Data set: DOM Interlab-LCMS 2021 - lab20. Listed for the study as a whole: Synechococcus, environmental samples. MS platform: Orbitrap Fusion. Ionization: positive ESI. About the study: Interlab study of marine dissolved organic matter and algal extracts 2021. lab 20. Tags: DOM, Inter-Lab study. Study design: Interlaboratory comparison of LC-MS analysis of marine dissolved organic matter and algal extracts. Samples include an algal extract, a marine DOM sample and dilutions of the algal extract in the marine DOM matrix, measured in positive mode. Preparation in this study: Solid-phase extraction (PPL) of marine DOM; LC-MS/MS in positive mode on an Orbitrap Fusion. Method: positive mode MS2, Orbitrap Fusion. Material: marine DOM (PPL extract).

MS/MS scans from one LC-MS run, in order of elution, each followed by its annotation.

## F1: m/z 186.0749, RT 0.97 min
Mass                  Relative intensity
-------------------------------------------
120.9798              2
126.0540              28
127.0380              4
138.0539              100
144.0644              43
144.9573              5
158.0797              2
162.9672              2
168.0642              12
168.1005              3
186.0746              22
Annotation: Composition C8H12NO4+; not identified further. Likely class: Organooxygen compounds. May be an in-source fragment.
Assigned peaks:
- 126.0540 = C6H8NO2+ (loss of C2H4O2)
- 138.0539 = C7H8NO2+ (loss of CH4O2)
- 144.0644 = C6H10NO3+ (loss of C2H2O)
- 168.0642 = C8H10NO3+ (loss of H2O)
- 186.0746 = C8H12NO4+ (precursor)

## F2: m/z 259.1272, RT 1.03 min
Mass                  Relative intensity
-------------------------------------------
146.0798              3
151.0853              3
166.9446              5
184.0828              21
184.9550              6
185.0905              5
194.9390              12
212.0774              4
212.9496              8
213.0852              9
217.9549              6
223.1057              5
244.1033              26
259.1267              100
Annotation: C11H19N2O5+; most likely C11H18N2O5 as [M+H]+. No structure assigned.
Assigned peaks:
- 146.0798 = C6H12NO3+
- 151.0853 = C8H11N2O+
- 184.0828 = C8H12N2O3+•
- 185.0905 = C8H13N2O3+ (loss of C3H6O2)
- 212.0774 = C9H12N2O4+•
- 213.0852 = C9H13N2O4+ (loss of C2H6O)
- 223.1057 = C11H15N2O3+ (loss of 2 H2O)
- 244.1033 = C10H16N2O5+•
- 259.1267 = C11H19N2O5+ (precursor)

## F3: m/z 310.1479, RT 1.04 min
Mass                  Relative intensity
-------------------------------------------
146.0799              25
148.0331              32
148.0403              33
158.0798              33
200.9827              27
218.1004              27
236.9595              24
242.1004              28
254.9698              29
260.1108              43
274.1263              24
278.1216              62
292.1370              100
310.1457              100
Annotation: C12H24NO8+; most likely C12H23NO8 as [M+H]+. No structure assigned.
Assigned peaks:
- 146.0799 = C6H12NO3+
- 158.0798 = C7H12NO3+
- 218.1004 = C9H16NO5+ (loss of C3H8O3)
- 242.1004 = C11H16NO5+ (loss of CH8O3)
- 260.1108 = C11H18NO6+ (loss of CH6O2)
- 274.1263 = C12H20NO6+ (loss of 2 H2O)
- 278.1216 = C11H20NO7+ (loss of CH4O)
- 292.1370 = C12H22NO7+ (loss of H2O)
- 310.1457 = C12H24NO8+ (precursor)

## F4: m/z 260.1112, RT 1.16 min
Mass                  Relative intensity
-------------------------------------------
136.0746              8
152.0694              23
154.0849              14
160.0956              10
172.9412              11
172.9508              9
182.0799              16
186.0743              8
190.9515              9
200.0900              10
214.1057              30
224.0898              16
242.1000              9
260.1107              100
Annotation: C11H18NO6+; most likely C11H17NO6 as [M+H]+. No structure assigned.
Assigned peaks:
- 136.0746 = C8H10NO+
- 152.0694 = C8H10NO2+
- 154.0849 = C8H12NO2+
- 160.0956 = C7H14NO3+
- 182.0799 = C9H12NO3+ (loss of C2H6O3)
- 186.0743 = C8H12NO4+ (loss of C3H6O2)
- 200.0900 = C9H14NO4+ (loss of C2H4O2)
- 214.1057 = C10H16NO4+ (loss of CH2O2)
- 224.0898 = C11H14NO4+ (loss of 2 H2O)
- 242.1000 = C11H16NO5+ (loss of H2O)
- 260.1107 = C11H18NO6+ (precursor)

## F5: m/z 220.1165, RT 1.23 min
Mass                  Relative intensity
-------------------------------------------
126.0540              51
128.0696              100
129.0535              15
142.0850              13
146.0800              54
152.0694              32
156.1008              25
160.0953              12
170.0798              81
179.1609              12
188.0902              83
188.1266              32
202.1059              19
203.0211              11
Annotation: C9H18NO5+; most likely C9H17NO5 as [M+H]+. No structure assigned.
Assigned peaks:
- 126.0540 = C6H8NO2+ (loss of C3H10O3)
- 128.0696 = C6H10NO2+ (loss of C3H8O3)
- 129.0535 = C6H9O3+ (loss of C3H9NO2)
- 142.0850 = C7H12NO2+ (loss of C2H6O3)
- 146.0800 = C6H12NO3+ (loss of C3H6O2)
- 152.0694 = C8H10NO2+ (loss of CH8O3)
- 156.1008 = C8H14NO2+ (loss of CH2O2 + H2O)
- 160.0953 = C7H14NO3+ (loss of C2H4O2)
- 170.0798 = C8H12NO3+ (loss of CH6O2)
- 188.0902 = C8H14NO4+ (loss of CH4O)
- 202.1059 = C9H16NO4+ (loss of H2O)

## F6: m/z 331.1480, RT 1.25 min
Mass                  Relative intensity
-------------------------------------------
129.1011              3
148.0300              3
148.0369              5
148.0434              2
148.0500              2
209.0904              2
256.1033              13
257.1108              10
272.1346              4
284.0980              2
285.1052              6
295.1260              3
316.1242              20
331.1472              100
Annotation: C14H23N2O7+; most likely C14H22N2O7 as [M+H]+. No structure assigned.
Assigned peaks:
- 129.1011 = C6H13N2O+
- 148.0500 = C9H8O2+•
- 209.0904 = C10H13N2O3+
- 256.1033 = C11H16N2O5+•
- 257.1108 = C11H17N2O5+ (loss of C3H6O2)
- 272.1346 = C12H20N2O5+•
- 285.1052 = C12H17N2O6+ (loss of C2H6O)
- 295.1260 = C14H19N2O5+ (loss of 2 H2O)
- 316.1242 = C13H20N2O7+•
- 331.1472 = C14H23N2O7+ (precursor)

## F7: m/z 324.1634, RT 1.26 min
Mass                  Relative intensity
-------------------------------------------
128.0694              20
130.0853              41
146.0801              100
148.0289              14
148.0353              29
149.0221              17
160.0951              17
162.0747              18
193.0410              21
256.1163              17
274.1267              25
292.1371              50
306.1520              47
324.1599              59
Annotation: C13H26NO8+; most likely C13H25NO8 as [M+H]+. No structure assigned.
Assigned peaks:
- 128.0694 = C6H10NO2+
- 130.0853 = C6H12NO2+
- 146.0801 = C6H12NO3+
- 149.0221 = C8H5O3+
- 160.0951 = C7H14NO3+
- 162.0747 = C6H12NO4+
- 256.1163 = C12H18NO5+ (loss of CH8O3)
- 274.1267 = C12H20NO6+ (loss of CH6O2)
- 292.1371 = C12H22NO7+ (loss of CH4O)
- 306.1520 = C13H24NO7+ (loss of H2O)
- 324.1599 = C13H26NO8+ (precursor)

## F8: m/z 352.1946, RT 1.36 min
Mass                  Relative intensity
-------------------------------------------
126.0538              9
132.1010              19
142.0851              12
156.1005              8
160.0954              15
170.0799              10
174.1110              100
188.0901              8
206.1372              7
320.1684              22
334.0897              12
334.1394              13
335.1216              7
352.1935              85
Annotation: Composition C15H30NO8+; not identified further.
Assigned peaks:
- 126.0538 = C6H8NO2+
- 132.1010 = C6H14NO2+
- 142.0851 = C7H12NO2+
- 156.1005 = C8H14NO2+
- 160.0954 = C7H14NO3+
- 170.0799 = C8H12NO3+
- 174.1110 = C8H16NO3+
- 188.0901 = C8H14NO4+
- 206.1372 = C9H20NO4+
- 320.1684 = C14H26NO7+ (loss of CH4O)
- 352.1935 = C15H30NO8+ (precursor)

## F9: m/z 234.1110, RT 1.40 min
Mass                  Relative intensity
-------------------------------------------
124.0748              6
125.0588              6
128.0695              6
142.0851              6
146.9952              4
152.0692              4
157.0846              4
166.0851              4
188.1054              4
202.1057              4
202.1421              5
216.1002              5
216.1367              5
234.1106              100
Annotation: Composition C13H16NO3+; not identified further.
Assigned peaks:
- 124.0748 = C7H10NO+
- 125.0588 = C7H9O2+
- 128.0695 = C6H10NO2+
- 142.0851 = C7H12NO2+ (loss of C6H4O)
- 152.0692 = C8H10NO2+ (loss of C5H6O)
- 157.0846 = C8H13O3+ (loss of C5H3N)
- 166.0851 = C9H12NO2+ (loss of C4H4O)
- 188.1054 = C12H14NO+ (loss of CH2O2)
- 216.1002 = C13H14NO2+ (loss of H2O)
- 234.1106 = C13H16NO3+ (precursor)

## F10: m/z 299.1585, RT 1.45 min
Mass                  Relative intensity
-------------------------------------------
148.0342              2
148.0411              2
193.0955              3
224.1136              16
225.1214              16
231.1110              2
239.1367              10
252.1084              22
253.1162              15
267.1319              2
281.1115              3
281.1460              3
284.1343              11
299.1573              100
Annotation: C14H23N2O5+; most likely C14H22N2O5 as [M+H]+. No structure assigned.
Assigned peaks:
- 193.0955 = C10H13N2O2+
- 224.1136 = C11H16N2O3+•
- 225.1214 = C11H17N2O3+ (loss of C3H6O2)
- 231.1110 = C13H15N2O2+ (loss of CH8O3)
- 239.1367 = C12H19N2O3+ (loss of C2H4O2)
- 252.1084 = C12H16N2O4+•
- 253.1162 = C12H17N2O4+ (loss of C2H6O)
- 267.1319 = C13H19N2O4+ (loss of CH4O)
- 284.1343 = C13H20N2O5+•
- 299.1573 = C14H23N2O5+ (precursor)

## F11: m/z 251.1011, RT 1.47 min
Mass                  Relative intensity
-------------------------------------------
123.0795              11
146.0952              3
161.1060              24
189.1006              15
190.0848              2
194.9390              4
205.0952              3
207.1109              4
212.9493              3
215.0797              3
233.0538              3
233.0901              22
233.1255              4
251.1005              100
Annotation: Composition C12H15N2O4+; not identified further.
Assigned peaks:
- 123.0795 = C8H11O+
- 146.0952 = C10H12N+
- 161.1060 = C10H13N2+ (loss of C2H2O4)
- 189.1006 = C11H13N2O+ (loss of CH2O3)
- 190.0848 = C11H12NO2+ (loss of CH3NO2)
- 205.0952 = C11H13N2O2+ (loss of CH2O2)
- 207.1109 = C11H15N2O2+ (loss of CO2)
- 215.0797 = C12H11N2O2+ (loss of 2 H2O)
- 233.0901 = C12H13N2O3+ (loss of H2O)
- 251.1005 = C12H15N2O4+ (precursor)

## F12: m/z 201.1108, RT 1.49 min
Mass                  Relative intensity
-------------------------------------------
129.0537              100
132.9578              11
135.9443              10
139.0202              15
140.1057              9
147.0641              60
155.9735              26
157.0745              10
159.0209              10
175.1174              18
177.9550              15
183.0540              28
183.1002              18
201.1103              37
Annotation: Composition C10H17O4+; not identified further.
Assigned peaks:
- 129.0537 = C6H9O3+ (loss of C4H8O)
- 147.0641 = C6H11O4+ (loss of C4H6)
- 183.1002 = C10H15O3+ (loss of H2O)
- 201.1103 = C10H17O4+ (precursor)

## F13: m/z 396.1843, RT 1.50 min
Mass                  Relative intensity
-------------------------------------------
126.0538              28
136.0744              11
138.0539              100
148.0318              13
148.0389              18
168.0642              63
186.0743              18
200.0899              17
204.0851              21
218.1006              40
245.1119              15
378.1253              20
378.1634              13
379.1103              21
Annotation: C16H30NO10+; most likely C16H29NO10 as [M+H]+. No structure assigned. Likely class: Organooxygen compounds.
Assigned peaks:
- 126.0538 = C6H8NO2+
- 136.0744 = C8H10NO+
- 138.0539 = C7H8NO2+
- 148.0389 = C8H6NO2+
- 168.0642 = C8H10NO3+
- 186.0743 = C8H12NO4+
- 200.0899 = C9H14NO4+
- 204.0851 = C8H14NO5+
- 218.1006 = C9H16NO5+

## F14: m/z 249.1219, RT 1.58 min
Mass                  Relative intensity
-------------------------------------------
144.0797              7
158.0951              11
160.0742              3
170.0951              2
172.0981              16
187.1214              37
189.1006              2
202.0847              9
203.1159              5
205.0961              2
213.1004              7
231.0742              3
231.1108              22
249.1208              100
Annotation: C13H17N2O3+; most likely C13H16N2O3 as [M+H]+. No structure assigned.
Assigned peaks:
- 144.0797 = C10H10N+
- 158.0951 = C11H12N+ (loss of C2H5NO3)
- 160.0742 = C10H10NO+ (loss of C3H7NO2)
- 170.0951 = C12H12N+ (loss of CH5NO3)
- 172.0981 = C11H12N2+•
- 187.1214 = C12H15N2+ (loss of CH2O3)
- 189.1006 = C11H13N2O+ (loss of C2H4O2)
- 202.0847 = C12H12NO2+ (loss of CH5NO)
- 203.1159 = C12H15N2O+ (loss of CH2O2)
- 205.0961 = C11H13N2O2+ (loss of C2H4O)
- 213.1004 = C13H13N2O+ (loss of 2 H2O)
- 231.1108 = C13H15N2O2+ (loss of H2O)
- 249.1208 = C13H17N2O3+ (precursor)

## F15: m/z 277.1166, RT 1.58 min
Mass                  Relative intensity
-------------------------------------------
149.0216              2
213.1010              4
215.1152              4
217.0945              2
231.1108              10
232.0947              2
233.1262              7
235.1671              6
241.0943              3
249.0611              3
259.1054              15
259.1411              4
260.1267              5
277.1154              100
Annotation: Composition C14H17N2O4+; not identified further.
Assigned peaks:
- 149.0216 = C8H5O3+
- 213.1010 = C13H13N2O+ (loss of CH2O2 + H2O)
- 217.0945 = C12H13N2O2+ (loss of C2H4O2)
- 231.1108 = C13H15N2O2+ (loss of CH2O2)
- 232.0947 = C13H14NO3+ (loss of CH3NO)
- 233.1262 = C13H17N2O2+ (loss of CO2)
- 241.0943 = C14H13N2O2+ (loss of 2 H2O)
- 259.1054 = C14H15N2O3+ (loss of H2O)
- 277.1154 = C14H17N2O4+ (precursor)

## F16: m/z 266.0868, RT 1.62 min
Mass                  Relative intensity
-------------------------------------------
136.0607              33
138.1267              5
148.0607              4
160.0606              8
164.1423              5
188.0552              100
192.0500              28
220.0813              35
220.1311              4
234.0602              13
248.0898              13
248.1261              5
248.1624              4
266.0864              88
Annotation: C10H12N5O4+; most likely C10H11N5O4 as [M+H]+. No structure assigned. Likely class: Carboxylic acids and derivatives.
Assigned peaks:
- 136.0607 = C5H6N5+
- 148.0607 = C6H6N5+
- 160.0606 = C7H6N5+
- 188.0552 = C8H6N5O+ (loss of C2H6O3)
- 192.0500 = C7H6N5O2+ (loss of C3H6O2)
- 220.0813 = C9H10N5O2+ (loss of CH2O2)
- 234.0602 = C9H8N5O3+ (loss of CH4O)
- 266.0864 = C10H12N5O4+ (precursor)
Possible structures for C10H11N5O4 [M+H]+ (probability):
- COC(=O)CC(Nc1ncnc2nc[nH]c12)C(=O)O (in silico) (10%)
- 2-(7H-purin-6-ylamino)pentanedioic acid, O=C(O)CCC(Nc1ncnc2nc[nH]c12)C(=O)O (4%)
- other (86%)

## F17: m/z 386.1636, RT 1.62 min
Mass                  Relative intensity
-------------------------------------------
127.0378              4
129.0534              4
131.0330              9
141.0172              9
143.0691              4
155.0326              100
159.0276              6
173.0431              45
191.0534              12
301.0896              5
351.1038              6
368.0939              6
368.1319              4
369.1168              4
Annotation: C14H28NO11+; most likely C14H24O11 as [M+NH4]+. No structure assigned.
Assigned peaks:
- 131.0330 = C5H7O4+
- 141.0172 = C6H5O4+
- 143.0691 = C7H11O3+
- 155.0326 = C7H7O4+
- 159.0276 = C6H7O5+
- 173.0431 = C7H9O5+
- 191.0534 = C7H11O6+
- 301.0896 = C13H17O8+ (loss of CH11NO3)

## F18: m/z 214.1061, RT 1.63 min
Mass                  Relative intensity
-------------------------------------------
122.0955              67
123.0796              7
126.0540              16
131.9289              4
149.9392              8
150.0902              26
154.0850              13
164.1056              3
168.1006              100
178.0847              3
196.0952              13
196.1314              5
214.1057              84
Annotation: C10H15NO4, seen as [M+H]+. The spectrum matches kainic acid, C(=O)(O)CC1C(C(=C)C)CNC1C(=O)O (MSI level 2). Isomers are not excluded.
Assigned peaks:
- 122.0955 = C8H12N+ (loss of C2H4O4)
- 123.0796 = C8H11O+ (loss of C2H5NO3)
- 126.0540 = C6H8NO2+ (loss of C4H8O2)
- 150.0902 = C9H12NO+ (loss of CH2O2 + H2O)
- 154.0850 = C8H12NO2+ from *C1C(C(=C)C)CNC1C(=O)O
- 168.1006 = C9H14NO2+ (loss of CH2O2)
- 196.0952 = C10H14NO3+ (loss of H2O)
- 214.1057 = C10H16NO4+ (precursor)

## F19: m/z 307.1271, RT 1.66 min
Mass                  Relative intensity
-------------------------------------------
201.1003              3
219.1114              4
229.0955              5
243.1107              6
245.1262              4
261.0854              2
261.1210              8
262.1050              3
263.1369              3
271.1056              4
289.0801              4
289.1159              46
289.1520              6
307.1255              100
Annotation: Composition C15H19N2O5+; not identified further.
Assigned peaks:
- 201.1003 = C12H13N2O+
- 219.1114 = C12H15N2O2+ (loss of C3H4O3)
- 229.0955 = C13H13N2O2+ (loss of C2H6O3)
- 243.1107 = C14H15N2O2+ (loss of CH2O2 + H2O)
- 245.1262 = C14H17N2O2+ (loss of CH2O3)
- 261.0854 = C13H13N2O4+ (loss of C2H6O)
- 261.1210 = C14H17N2O3+ (loss of CH2O2)
- 262.1050 = C14H16NO4+ (loss of CH3NO)
- 263.1369 = C14H19N2O3+ (loss of CO2)
- 271.1056 = C15H15N2O3+ (loss of 2 H2O)
- 289.1159 = C15H17N2O4+ (loss of H2O)
- 307.1255 = C15H19N2O5+ (precursor)

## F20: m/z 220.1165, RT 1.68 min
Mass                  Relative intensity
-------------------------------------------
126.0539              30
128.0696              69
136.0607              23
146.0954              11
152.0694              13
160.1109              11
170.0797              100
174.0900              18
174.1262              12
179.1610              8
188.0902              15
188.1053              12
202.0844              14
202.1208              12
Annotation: C9H18NO5+; most likely C9H17NO5 as [M+H]+. No structure assigned.
Assigned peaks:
- 126.0539 = C6H8NO2+ (loss of C3H10O3)
- 128.0696 = C6H10NO2+ (loss of C3H8O3)
- 152.0694 = C8H10NO2+ (loss of CH8O3)
- 170.0797 = C8H12NO3+ (loss of CH6O2)
- 188.0902 = C8H14NO4+ (loss of CH4O)

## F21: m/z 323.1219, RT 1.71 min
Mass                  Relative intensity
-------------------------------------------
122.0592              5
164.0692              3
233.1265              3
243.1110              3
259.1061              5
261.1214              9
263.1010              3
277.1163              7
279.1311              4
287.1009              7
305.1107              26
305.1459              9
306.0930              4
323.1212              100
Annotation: Composition C15H19N2O6+; not identified further.
Assigned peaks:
- 122.0592 = C7H8NO+
- 164.0692 = C9H10NO2+
- 233.1265 = C13H17N2O2+ (loss of C2H2O4)
- 243.1110 = C14H15N2O2+ (loss of CH4O4)
- 259.1061 = C14H15N2O3+ (loss of CH2O2 + H2O)
- 261.1214 = C14H17N2O3+ (loss of CH2O3)
- 263.1010 = C13H15N2O4+ (loss of C2H4O2)
- 277.1163 = C14H17N2O4+ (loss of CH2O2)
- 279.1311 = C14H19N2O4+ (loss of CO2)
- 287.1009 = C15H15N2O4+ (loss of 2 H2O)
- 305.1107 = C15H17N2O5+ (loss of H2O)
- 323.1212 = C15H19N2O6+ (precursor)

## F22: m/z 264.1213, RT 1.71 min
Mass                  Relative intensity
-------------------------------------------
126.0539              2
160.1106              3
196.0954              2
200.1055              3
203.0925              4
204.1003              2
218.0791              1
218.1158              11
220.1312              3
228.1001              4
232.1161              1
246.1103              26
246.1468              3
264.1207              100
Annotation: Composition C14H18NO4+; not identified further.
Assigned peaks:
- 126.0539 = C6H8NO2+
- 160.1106 = C11H14N+
- 196.0954 = C10H14NO3+ (loss of C4H4O)
- 200.1055 = C13H14NO+ (loss of CH2O2 + H2O)
- 203.0925 = C12H13NO2+•
- 204.1003 = C12H14NO2+ (loss of C2H4O2)
- 218.0791 = C12H12NO3+ (loss of C2H6O)
- 218.1158 = C13H16NO2+ (loss of CH2O2)
- 220.1312 = C13H18NO2+ (loss of CO2)
- 228.1001 = C14H14NO2+ (loss of 2 H2O)
- 246.1103 = C14H16NO3+ (loss of H2O)
- 264.1207 = C14H18NO4+ (precursor)

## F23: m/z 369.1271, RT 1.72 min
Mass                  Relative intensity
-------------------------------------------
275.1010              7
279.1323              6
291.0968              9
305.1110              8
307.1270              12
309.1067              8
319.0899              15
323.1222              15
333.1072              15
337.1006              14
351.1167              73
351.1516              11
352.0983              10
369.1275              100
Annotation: C16H21N2O8+; most likely C16H20N2O8 as [M+H]+. No structure assigned.
Assigned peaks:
- 275.1010 = C14H15N2O4+ (loss of C2H6O4)
- 279.1323 = C14H19N2O4+ (loss of C2H2O4)
- 305.1110 = C15H17N2O5+ (loss of CH2O2 + H2O)
- 307.1270 = C15H19N2O5+ (loss of CH2O3)
- 319.0899 = C15H15N2O6+ (loss of CH6O2)
- 323.1222 = C15H19N2O6+ (loss of CH2O2)
- 337.1006 = C15H17N2O7+ (loss of CH4O)
- 351.1167 = C16H19N2O7+ (loss of H2O)
- 369.1275 = C16H21N2O8+ (precursor)

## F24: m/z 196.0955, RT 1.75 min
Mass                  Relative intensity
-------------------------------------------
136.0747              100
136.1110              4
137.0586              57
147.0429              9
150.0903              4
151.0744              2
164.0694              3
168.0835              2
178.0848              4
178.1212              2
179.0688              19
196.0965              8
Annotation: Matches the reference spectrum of Tyrosine methyl ester. Formula C10H13NO3, ion [M+H]+, structure COC(=O)C(N)Cc1ccc(O)cc1. Regioisomers cannot be ruled out by MS2.
Assigned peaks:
- 136.0747 = C8H10NO+ tyrosine immonium
- 137.0586 = C8H9O2+ (loss of C2H5NO)
- 147.0429 = C9H7O2+ (loss of CH7NO)
- 151.0744 = C9H11O2+ (loss of CH3NO)
- 179.0688 = C10H11O3+ (loss of NH3)
- 196.0965 = C10H14NO3+ (precursor)

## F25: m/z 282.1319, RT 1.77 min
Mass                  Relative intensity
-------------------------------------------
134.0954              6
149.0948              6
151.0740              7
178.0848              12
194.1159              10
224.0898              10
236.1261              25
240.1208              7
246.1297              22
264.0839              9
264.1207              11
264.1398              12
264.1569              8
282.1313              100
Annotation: C14H20NO5+; most likely C14H19NO5 as [M+H]+. No structure assigned.
Assigned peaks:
- 134.0954 = C9H12N+
- 149.0948 = C10H13O+
- 151.0740 = C9H11O2+
- 178.0848 = C10H12NO2+
- 194.1159 = C11H16NO2+ (loss of C3H4O3)
- 224.0898 = C11H14NO4+ (loss of C3H6O)
- 236.1261 = C13H18NO3+ (loss of CH2O2)
- 240.1208 = C12H18NO4+ (loss of C2H2O)
- 264.1207 = C14H18NO4+ (loss of H2O)
- 282.1313 = C14H20NO5+ (precursor)

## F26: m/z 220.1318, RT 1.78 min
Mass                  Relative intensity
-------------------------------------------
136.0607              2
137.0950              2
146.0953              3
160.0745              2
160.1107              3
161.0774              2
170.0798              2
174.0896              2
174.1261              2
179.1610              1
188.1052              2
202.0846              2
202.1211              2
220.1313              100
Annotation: Composition C13H18NO2+; not identified further.
Assigned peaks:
- 137.0950 = C9H13O+ (loss of C4H5NO)
- 146.0953 = C10H12N+ (loss of C3H6O2)
- 160.0745 = C10H10NO+ (loss of C3H8O)
- 160.1107 = C11H14N+ (loss of C2H4O2)
- 174.0896 = C11H12NO+ (loss of C2H6O)
- 174.1261 = C12H16N+ (loss of CH2O2)
- 188.1052 = C12H14NO+ (loss of CH4O)
- 202.1211 = C13H16NO+ (loss of H2O)
- 220.1313 = C13H18NO2+ (precursor)
Possible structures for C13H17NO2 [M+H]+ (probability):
- alminoprofen, C=C(C)CNc1ccc(C(C)C(=O)O)cc1 (24%)
- other (76%)

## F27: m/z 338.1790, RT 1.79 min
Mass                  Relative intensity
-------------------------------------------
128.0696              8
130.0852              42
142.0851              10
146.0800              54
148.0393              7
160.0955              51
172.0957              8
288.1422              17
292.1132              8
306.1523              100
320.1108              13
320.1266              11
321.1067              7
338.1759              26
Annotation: C14H28NO8+; most likely C14H27NO8 as [M+H]+. No structure assigned.
Assigned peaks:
- 128.0696 = C6H10NO2+
- 130.0852 = C6H12NO2+
- 142.0851 = C7H12NO2+
- 146.0800 = C6H12NO3+
- 160.0955 = C7H14NO3+
- 172.0957 = C8H14NO3+
- 288.1422 = C13H22NO6+ (loss of CH6O2)
- 306.1523 = C13H24NO7+ (loss of CH4O)
- 338.1759 = C14H28NO8+ (precursor)

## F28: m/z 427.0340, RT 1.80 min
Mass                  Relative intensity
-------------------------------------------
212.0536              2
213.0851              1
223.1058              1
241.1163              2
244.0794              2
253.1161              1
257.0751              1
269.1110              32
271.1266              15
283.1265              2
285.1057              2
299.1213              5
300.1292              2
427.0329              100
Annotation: Unassigned.

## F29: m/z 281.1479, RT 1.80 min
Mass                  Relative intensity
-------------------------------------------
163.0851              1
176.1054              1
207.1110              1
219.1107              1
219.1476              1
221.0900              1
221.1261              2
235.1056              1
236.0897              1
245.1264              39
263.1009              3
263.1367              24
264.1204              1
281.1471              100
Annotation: Composition C14H21N2O4+; not identified further.
Assigned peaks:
- 221.1261 = C12H17N2O2+ (loss of C2H4O2)
- 245.1264 = C14H17N2O2+ (loss of 2 H2O)
- 263.1367 = C14H19N2O3+ (loss of H2O)
- 281.1471 = C14H21N2O4+ (precursor)
Possible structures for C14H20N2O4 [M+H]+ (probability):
- NCCCC(NC(Cc1ccccc1)C(=O)O)C(=O)O (16%)
- 2,5-bis(propylamino)terephthalic acid, CCCNc1cc(C(=O)O)c(NCCC)cc1C(=O)O (9%)
- other (75%)

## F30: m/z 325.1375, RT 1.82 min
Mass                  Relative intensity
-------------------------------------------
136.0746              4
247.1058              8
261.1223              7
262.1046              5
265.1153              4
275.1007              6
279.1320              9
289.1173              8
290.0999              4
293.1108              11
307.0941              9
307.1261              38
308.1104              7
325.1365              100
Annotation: C15H21N2O6+; most likely C15H20N2O6 as [M+H]+. No structure assigned.
Assigned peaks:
- 136.0746 = C8H10NO+
- 247.1058 = C13H15N2O3+ (loss of C2H6O3)
- 261.1223 = C14H17N2O3+ (loss of CH2O2 + H2O)
- 262.1046 = C14H16NO4+ (loss of CH5NO2)
- 265.1153 = C13H17N2O4+ (loss of C2H4O2)
- 275.1007 = C14H15N2O4+ (loss of CH6O2)
- 279.1320 = C14H19N2O4+ (loss of CH2O2)
- 290.0999 = C15H16NO5+ (loss of H2O + NH3)
- 293.1108 = C14H17N2O5+ (loss of CH4O)
- 307.1261 = C15H19N2O5+ (loss of H2O)
- 308.1104 = C15H18NO6+ (loss of NH3)
- 325.1365 = C15H21N2O6+ (precursor)

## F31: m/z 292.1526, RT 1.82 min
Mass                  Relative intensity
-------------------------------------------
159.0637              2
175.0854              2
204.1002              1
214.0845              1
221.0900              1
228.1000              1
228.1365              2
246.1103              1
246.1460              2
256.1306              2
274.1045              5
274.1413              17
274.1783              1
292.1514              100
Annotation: C16H22NO4+; most likely C16H21NO4 as [M+H]+. No structure assigned.
Assigned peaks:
- 159.0637 = C7H11O4+
- 204.1002 = C12H14NO2+ (loss of C4H8O2)
- 214.0845 = C13H12NO2+ (loss of C3H10O2)
- 228.1000 = C14H14NO2+ (loss of C2H8O2)
- 228.1365 = C15H18NO+ (loss of CH2O2 + H2O)
- 246.1103 = C14H16NO3+ (loss of C2H6O)
- 246.1460 = C15H20NO2+ (loss of CH2O2)
- 256.1306 = C16H18NO2+ (loss of 2 H2O)
- 274.1413 = C16H20NO3+ (loss of H2O)
- 292.1514 = C16H22NO4+ (precursor)
Possible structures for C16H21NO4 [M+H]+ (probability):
- O=C1CC2CC3C(=O)C4(O)N5CCCC13C4(C2)C(O)CC5 (19%)
- O=C1C=C2C(O)(CCCN3CCC4=CCC(O)CC423)CO1 (7%)
- other (74%)

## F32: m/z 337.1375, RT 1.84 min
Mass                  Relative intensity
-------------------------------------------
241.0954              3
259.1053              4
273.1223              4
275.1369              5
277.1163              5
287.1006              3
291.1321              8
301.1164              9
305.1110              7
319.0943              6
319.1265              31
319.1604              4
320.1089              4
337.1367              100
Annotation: Tentative composition C16H21N2O6+.
Assigned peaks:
- 241.0954 = C14H13N2O2+ (loss of C2H8O4)
- 259.1053 = C14H15N2O3+ (loss of C2H6O3)
- 275.1369 = C15H19N2O3+ (loss of CH2O3)
- 277.1163 = C14H17N2O4+ (loss of C2H4O2)
- 287.1006 = C15H15N2O4+ (loss of CH6O2)
- 291.1321 = C15H19N2O4+ (loss of CH2O2)
- 301.1164 = C16H17N2O4+ (loss of 2 H2O)
- 305.1110 = C15H17N2O5+ (loss of CH4O)
- 319.1265 = C16H19N2O5+ (loss of H2O)
- 337.1367 = C16H21N2O6+ (precursor)

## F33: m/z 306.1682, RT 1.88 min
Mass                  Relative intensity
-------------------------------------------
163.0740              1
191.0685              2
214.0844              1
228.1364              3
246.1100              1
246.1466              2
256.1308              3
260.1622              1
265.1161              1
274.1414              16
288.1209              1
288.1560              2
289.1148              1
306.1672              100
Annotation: C17H24NO4+; most likely C17H23NO4 as [M+H]+. No structure assigned.
Assigned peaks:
- 163.0740 = C10H11O2+
- 191.0685 = C11H11O3+
- 228.1364 = C15H18NO+ (loss of C2H6O3)
- 246.1100 = C14H16NO3+ (loss of C3H8O)
- 246.1466 = C15H20NO2+ (loss of C2H4O2)
- 256.1308 = C16H18NO2+ (loss of CH6O2)
- 260.1622 = C16H22NO2+ (loss of CH2O2)
- 274.1414 = C16H20NO3+ (loss of CH4O)
- 306.1672 = C17H24NO4+ (precursor)
Possible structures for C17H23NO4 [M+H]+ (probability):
- COC1CC=C2CCN3CCCC4(O)COC(=O)C=C4C23C1 (41%)
- COC1CC=C2CCN3CCCC4(CO)OC(=O)C=C4C23C1 (8%)
- other (51%)
